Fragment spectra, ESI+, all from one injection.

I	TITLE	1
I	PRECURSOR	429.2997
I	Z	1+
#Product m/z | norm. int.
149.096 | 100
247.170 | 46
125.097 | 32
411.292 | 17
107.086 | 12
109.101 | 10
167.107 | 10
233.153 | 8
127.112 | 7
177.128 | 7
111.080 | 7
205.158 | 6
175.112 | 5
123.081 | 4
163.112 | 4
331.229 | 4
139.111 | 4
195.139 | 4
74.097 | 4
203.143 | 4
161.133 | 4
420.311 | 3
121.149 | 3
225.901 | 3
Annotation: The ion is C27H41O4+. Retention 11.1 min.
Annotated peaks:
- 107.086 = C8H11+
- 109.101 = C8H13+
- 111.080 = C7H11O+
- 123.081 = C8H11O+
- 125.097 = C8H13O+
- 127.112 = C8H15O+
- 139.111 = C9H15O+
- 149.096 = C10H13O+
- 163.112 = C11H15O+
- 167.107 = C10H15O2+
- 175.112 = C12H15O+
- 177.128 = C12H17O+
- 205.158 = C14H21O+
- 233.153 = C15H21O2+ (loss of C12H20O2)
- 247.170 = C16H23O2+ (loss of C11H18O2)

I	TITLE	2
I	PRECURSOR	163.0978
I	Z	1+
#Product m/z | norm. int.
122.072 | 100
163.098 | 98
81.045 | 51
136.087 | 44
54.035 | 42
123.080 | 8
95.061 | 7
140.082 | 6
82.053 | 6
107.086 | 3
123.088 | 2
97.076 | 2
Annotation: The ion is C8H11N4+. Retention 11.1 min.
Annotated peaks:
- 54.035 = C3H4N+ (loss of C5H7N3)
- 81.045 = C4H5N2+ (loss of C4H6N2)
- 95.061 = C5H7N2+ (loss of C3H4N2)
- 122.072 = C6H8N3+ (loss of C2H3N)
- 136.087 = C7H10N3+ (loss of HCN)
- 163.098 = C8H11N4+ precursor

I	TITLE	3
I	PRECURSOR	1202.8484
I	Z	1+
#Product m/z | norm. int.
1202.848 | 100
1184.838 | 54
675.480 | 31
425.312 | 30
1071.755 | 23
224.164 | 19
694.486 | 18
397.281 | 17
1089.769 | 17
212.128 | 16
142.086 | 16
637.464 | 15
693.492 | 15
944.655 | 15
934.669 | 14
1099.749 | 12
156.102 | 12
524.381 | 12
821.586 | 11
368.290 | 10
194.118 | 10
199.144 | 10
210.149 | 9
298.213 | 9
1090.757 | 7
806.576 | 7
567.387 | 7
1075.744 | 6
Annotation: The ion is C62H112N11O12+. Retention 11.1 min.
Annotated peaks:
- 142.086 = C7H12NO2+
- 156.102 = C8H14NO2+
- 194.118 = C11H16NO2+
- 199.144 = C10H19N2O2+
- 210.149 = C12H20NO2+
- 212.128 = C11H18NO3+
- 224.164 = C13H22NO2+
- 298.213 = C15H28N3O3+
- 944.655 = C49H86N9O9+
- 1099.749 = C57H99N10O11+ (loss of C5H13NO)
- 1184.838 = C62H110N11O11+ (loss of H2O)
- 1202.848 = C62H112N11O12+ precursor

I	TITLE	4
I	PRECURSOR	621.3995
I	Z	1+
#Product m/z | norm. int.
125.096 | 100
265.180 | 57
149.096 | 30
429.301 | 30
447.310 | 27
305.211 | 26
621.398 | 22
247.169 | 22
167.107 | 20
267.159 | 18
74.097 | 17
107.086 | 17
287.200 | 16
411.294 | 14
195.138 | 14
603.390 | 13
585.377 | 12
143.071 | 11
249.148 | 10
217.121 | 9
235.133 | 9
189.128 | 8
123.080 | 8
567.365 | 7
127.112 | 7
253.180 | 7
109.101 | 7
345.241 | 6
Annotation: The ion is C35H57O9+. Retention 11.1 min.
Annotated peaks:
- 107.086 = C8H11+
- 109.101 = C8H13+
- 123.080 = C8H11O+
- 125.096 = C8H13O+
- 127.112 = C8H15O+
- 143.071 = C7H11O3+
- 149.096 = C10H13O+
- 167.107 = C10H15O2+
- 189.128 = C13H17O+
- 195.138 = C12H19O2+
- 235.133 = C14H19O3+
- 247.169 = C16H23O2+
- 249.148 = C15H21O3+
- 253.180 = C15H25O3+
- 265.180 = C16H25O3+
- 267.159 = C15H23O4+
- 287.200 = C19H27O2+
- 305.211 = C19H29O3+
- 429.301 = C27H41O4+ (loss of C8H16O5)
- 603.390 = C35H55O8+ (loss of H2O)
- 621.398 = C35H57O9+ precursor

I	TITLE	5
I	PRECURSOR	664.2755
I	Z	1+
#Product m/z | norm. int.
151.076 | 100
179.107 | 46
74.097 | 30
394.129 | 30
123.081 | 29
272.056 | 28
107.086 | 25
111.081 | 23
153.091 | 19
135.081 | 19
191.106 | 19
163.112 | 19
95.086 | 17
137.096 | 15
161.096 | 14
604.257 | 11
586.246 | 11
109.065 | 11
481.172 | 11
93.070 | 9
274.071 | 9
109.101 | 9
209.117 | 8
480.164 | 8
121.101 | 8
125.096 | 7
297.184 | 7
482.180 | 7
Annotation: The ion is C36H42NO11+. Retention 11.1 min.
Annotated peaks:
- 74.097 = C4H12N+
- 93.070 = C7H9+
- 95.086 = C7H11+
- 107.086 = C8H11+
- 109.065 = C7H9O+
- 109.101 = C8H13+
- 111.081 = C7H11O+
- 121.101 = C9H13+
- 123.081 = C8H11O+
- 125.096 = C8H13O+
- 135.081 = C9H11O+
- 137.096 = C9H13O+
- 151.076 = C9H11O2+
- 153.091 = C9H13O2+
- 161.096 = C11H13O+
- 163.112 = C11H15O+
- 179.107 = C11H15O2+
- 191.106 = C12H15O2+
- 209.117 = C12H17O3+
- 272.056 = C14H10NO5+
- 274.071 = C14H12NO5+
- 297.184 = C20H25O2+
- 394.129 = C22H20NO6+
- 480.164 = C26H26NO8+ (loss of C10H16O3)
- 481.172 = C23H29O11+ (loss of C13H13N)
- 482.180 = C26H28NO8+ (loss of C10H14O3)
- 586.246 = C34H36NO8+ (loss of C2H6O3)

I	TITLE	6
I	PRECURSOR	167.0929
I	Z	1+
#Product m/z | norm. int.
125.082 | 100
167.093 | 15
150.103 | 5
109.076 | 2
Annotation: Likely formula C7H10N4O ([M+H]+, ion C7H11N4O+). Class: Organonitrogen compounds. Retention 11.2 min.
Annotated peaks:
- 125.082 = C5H9N4+ (loss of C2H2O)
- 167.093 = C7H11N4O+ precursor
Structure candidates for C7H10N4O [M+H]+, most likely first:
- CC(=O)Nc1nc(C)nc(C)n1 (in silico) (0.06)
- CC(=O)Nc1nnc(C)c(C)n1 (in silico) (0.05)
- N-[6-(methylamino)pyrimidin-4-yl]acetamide, CNc1cc(NC(C)=O)ncn1 (0.04)
- none of these (0.85)

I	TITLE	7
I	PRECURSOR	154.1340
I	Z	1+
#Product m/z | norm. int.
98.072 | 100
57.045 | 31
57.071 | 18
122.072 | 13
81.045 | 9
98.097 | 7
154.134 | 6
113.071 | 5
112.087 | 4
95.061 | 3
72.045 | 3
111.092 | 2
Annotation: Likely formula C8H15N3 ([M+H]+, ion C8H16N3+). Retention 11.3 min.
Annotated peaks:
- 57.045 = C2H5N2+ (loss of C6H11N)
- 57.071 = C4H9+ (loss of C4H7N3)
- 81.045 = C4H5N2+ (loss of C4H11N)
- 98.072 = C4H8N3+ (loss of C4H8)
- 98.097 = C6H12N+ (loss of C2H4N2)
- 154.134 = C8H16N3+ precursor

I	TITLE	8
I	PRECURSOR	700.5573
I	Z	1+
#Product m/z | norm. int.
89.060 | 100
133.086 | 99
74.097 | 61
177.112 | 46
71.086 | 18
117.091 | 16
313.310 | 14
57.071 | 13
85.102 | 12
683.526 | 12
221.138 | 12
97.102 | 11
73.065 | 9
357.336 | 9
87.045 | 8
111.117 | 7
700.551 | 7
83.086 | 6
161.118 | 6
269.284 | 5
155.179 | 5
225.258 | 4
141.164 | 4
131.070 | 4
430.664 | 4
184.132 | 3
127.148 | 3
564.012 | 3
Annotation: The ion is C36H78NO11+. Class: Organooxygen compounds. Retention 11.3 min.
Annotated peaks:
- 57.071 = C4H9+
- 71.086 = C5H11+
- 73.065 = C4H9O+
- 83.086 = C6H11+
- 85.102 = C6H13+
- 87.045 = C4H7O2+
- 89.060 = C4H9O2+
- 97.102 = C7H13+
- 111.117 = C8H15+
- 117.091 = C6H13O2+
- 133.086 = C6H13O3+
- 155.179 = C11H23+
- 161.118 = C8H17O3+
- 177.112 = C8H17O4+
- 221.138 = C10H21O5+
- 269.284 = C18H37O+
- 313.310 = C20H41O2+
- 357.336 = C22H45O3+
- 700.551 = C36H78NO11+ precursor

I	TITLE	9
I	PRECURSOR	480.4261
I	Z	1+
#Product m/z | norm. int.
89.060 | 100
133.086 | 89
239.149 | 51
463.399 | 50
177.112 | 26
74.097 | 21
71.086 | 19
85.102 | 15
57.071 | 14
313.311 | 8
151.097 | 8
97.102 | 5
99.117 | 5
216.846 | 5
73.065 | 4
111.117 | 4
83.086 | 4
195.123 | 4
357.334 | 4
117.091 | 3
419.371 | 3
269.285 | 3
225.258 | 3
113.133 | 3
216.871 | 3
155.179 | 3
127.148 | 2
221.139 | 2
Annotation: The ion is C26H58NO6+. Class: Organooxygen compounds. Retention 11.4 min.
Annotated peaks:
- 57.071 = C4H9+
- 71.086 = C5H11+
- 73.065 = C4H9O+
- 83.086 = C6H11+
- 85.102 = C6H13+
- 97.102 = C7H13+
- 99.117 = C7H15+
- 111.117 = C8H15+
- 151.097 = C6H15O4+
- 195.123 = C8H19O5+
- 239.149 = C10H23O6+
- 463.399 = C26H55O6+ (loss of NH3)

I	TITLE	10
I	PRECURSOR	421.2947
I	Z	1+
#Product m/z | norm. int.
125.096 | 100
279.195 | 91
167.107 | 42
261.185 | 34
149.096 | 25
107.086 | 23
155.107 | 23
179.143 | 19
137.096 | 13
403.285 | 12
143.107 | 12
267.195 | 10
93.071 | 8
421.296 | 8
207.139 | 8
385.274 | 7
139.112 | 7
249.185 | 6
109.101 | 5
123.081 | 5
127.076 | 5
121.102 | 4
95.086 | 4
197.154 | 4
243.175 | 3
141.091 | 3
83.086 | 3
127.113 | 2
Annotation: Ion formula probably C25H41O5+. Retention 11.5 min.
Annotated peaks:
- 93.071 = C7H9+
- 95.086 = C7H11+
- 107.086 = C8H11+
- 109.101 = C8H13+
- 121.102 = C9H13+
- 123.081 = C8H11O+
- 125.096 = C8H13O+
- 127.076 = C7H11O2+
- 137.096 = C9H13O+
- 139.112 = C9H15O+
- 143.107 = C8H15O2+
- 149.096 = C10H13O+
- 155.107 = C9H15O2+
- 167.107 = C10H15O2+
- 179.143 = C12H19O+
- 207.139 = C13H19O2+
- 249.185 = C16H25O2+ (loss of C9H16O3)
- 261.185 = C17H25O2+ (loss of C8H16O3)
- 279.195 = C17H27O3+ (loss of C8H14O2)
- 385.274 = C25H37O3+ (loss of 2 H2O)
- 403.285 = C25H39O4+ (loss of H2O)
- 421.296 = C25H41O5+ precursor

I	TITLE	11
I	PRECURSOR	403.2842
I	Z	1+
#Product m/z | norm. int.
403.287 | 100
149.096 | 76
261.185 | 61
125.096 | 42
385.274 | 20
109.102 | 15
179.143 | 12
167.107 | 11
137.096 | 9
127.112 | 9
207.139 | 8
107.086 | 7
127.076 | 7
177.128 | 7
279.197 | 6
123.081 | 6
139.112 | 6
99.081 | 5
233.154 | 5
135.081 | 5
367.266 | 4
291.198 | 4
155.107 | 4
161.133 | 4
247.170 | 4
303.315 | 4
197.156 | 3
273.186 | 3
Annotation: The ion is C25H39O4+. Retention 11.5 min.
Annotated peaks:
- 99.081 = C6H11O+
- 107.086 = C8H11+
- 109.102 = C8H13+
- 123.081 = C8H11O+
- 125.096 = C8H13O+
- 127.076 = C7H11O2+
- 127.112 = C8H15O+
- 135.081 = C9H11O+
- 137.096 = C9H13O+
- 139.112 = C9H15O+
- 149.096 = C10H13O+
- 155.107 = C9H15O2+
- 161.133 = C12H17+
- 167.107 = C10H15O2+
- 177.128 = C12H17O+
- 179.143 = C12H19O+
- 207.139 = C13H19O2+ (loss of C12H20O2)
- 233.154 = C15H21O2+ (loss of C10H18O2)
- 247.170 = C16H23O2+ (loss of C9H16O2)
- 261.185 = C17H25O2+ (loss of C8H14O2)
- 279.197 = C17H27O3+ (loss of C8H12O)
- 385.274 = C25H37O3+ (loss of H2O)
- 403.287 = C25H39O4+ precursor

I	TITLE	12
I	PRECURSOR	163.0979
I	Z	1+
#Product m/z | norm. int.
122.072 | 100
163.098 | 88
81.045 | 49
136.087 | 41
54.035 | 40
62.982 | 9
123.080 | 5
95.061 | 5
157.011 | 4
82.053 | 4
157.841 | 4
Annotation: The ion is C8H11N4+. Retention 11.7 min.
Annotated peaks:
- 54.035 = C3H4N+ (loss of C5H7N3)
- 81.045 = C4H5N2+ (loss of C4H6N2)
- 95.061 = C5H7N2+ (loss of C3H4N2)
- 122.072 = C6H8N3+ (loss of C2H3N)
- 136.087 = C7H10N3+ (loss of HCN)
- 163.098 = C8H11N4+ precursor

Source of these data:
Instrument: Q Exactive HF
Study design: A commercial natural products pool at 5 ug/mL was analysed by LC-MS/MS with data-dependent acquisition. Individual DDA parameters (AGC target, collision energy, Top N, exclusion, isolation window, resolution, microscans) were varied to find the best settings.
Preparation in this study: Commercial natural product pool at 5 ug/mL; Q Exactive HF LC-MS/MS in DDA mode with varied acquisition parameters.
Dose: 5 ug/mL
Method: DDA, NCE 20
Material: commercial natural products pool
Dataset: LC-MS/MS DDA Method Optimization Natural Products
